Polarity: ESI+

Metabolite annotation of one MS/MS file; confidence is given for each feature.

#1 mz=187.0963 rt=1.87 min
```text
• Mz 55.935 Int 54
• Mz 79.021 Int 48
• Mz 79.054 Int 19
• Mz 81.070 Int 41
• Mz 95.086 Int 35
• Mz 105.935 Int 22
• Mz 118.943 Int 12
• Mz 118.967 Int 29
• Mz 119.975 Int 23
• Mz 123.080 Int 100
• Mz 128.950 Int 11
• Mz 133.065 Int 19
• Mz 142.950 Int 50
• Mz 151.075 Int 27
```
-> C9H15O4+; most likely C9H14O4 as [M+H]+. No structure assigned.
Annotated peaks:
79.054 C6H7+
81.070 C6H9+
95.086 C7H11+
123.080 C8H11O+
133.065 C9H9O+
151.075 C9H11O2+

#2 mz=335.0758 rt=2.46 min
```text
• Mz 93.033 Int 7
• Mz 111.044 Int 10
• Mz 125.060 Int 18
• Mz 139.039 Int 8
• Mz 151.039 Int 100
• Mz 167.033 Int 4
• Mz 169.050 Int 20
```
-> C16H15O8+; most likely C16H14O8 as [M+H]+. No structure assigned.
Chance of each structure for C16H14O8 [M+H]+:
COc1cc(C(=O)Oc2cc(O)cc(O)c2CC(=O)O)ccc1O (0.13)
other (0.87)
Annotated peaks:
93.033 C6H5O+
111.044 C6H7O2+
125.060 C7H9O2+
139.039 C7H7O3+
151.039 C8H7O3+
169.050 C8H9O4+

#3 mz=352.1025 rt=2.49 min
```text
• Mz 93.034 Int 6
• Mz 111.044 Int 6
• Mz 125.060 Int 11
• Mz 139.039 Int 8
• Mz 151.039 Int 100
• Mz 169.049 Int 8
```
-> C16H18NO8+; most likely C16H14O8 as [M+NH4]+. No structure assigned.
Annotated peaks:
93.034 C6H5O+
111.044 C6H7O2+
125.060 C7H9O2+
139.039 C7H7O3+
151.039 C8H7O3+
169.049 C8H9O4+

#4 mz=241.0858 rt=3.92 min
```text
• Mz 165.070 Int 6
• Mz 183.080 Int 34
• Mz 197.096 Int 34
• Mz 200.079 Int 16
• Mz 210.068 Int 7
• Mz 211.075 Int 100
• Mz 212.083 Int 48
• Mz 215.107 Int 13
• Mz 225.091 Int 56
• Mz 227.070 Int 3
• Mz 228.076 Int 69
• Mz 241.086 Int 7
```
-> Ion formula C15H13O3+; adduct and structure open.
Annotated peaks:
165.070 C13H9+
183.080 C13H11O+
197.096 C14H13O+
211.075 C14H11O2+
212.083 C14H12O2+•
241.086 C15H13O3+ (precursor)

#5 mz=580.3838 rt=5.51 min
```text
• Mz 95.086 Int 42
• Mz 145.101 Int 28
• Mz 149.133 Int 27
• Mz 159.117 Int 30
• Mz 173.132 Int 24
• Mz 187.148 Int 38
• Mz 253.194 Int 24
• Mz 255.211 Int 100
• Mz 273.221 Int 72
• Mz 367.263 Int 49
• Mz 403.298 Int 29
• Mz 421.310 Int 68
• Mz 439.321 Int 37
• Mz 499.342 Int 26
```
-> C32H54NO8+; most likely C32H50O8 as [M+NH4]+. No structure assigned.
Chance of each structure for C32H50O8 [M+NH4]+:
CC(=O)OC(C1CC(C)C(C2(C)CCC34CC35CCC(O)C(C)(C)C5CCC4C2(C)C(=O)O)C(=O)O1)C(C)(C)O (0.39)
other (0.61)
Annotated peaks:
95.086 C7H11+
145.101 C11H13+
149.133 C11H17+
159.117 C12H15+
173.132 C13H17+
187.148 C14H19+
253.194 C19H25+
255.211 C19H27+
273.221 C19H29O+
421.310 C29H41O2+
439.321 C29H43O3+
499.342 C31H47O5+

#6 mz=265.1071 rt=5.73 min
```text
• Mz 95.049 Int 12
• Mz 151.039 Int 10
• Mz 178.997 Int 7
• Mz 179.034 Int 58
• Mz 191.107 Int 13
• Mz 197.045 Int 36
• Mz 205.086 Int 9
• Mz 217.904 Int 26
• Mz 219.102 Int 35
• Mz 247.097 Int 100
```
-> C14H17O5+; most likely C14H16O5 as [M+H]+. No structure assigned.
Chance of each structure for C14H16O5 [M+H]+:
Oxosorbicillinol (tautomer), CC=CC=CC(O)=C1C(=O)C(C)(O)C(=O)C(C)=C1O (0.20)
other (0.80)
Annotated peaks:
95.049 C6H7O+
151.039 C8H7O3+
179.034 C9H7O4+
191.107 C12H15O2+
197.045 C9H9O5+
205.086 C12H13O3+
219.102 C13H15O3+
247.097 C14H15O4+
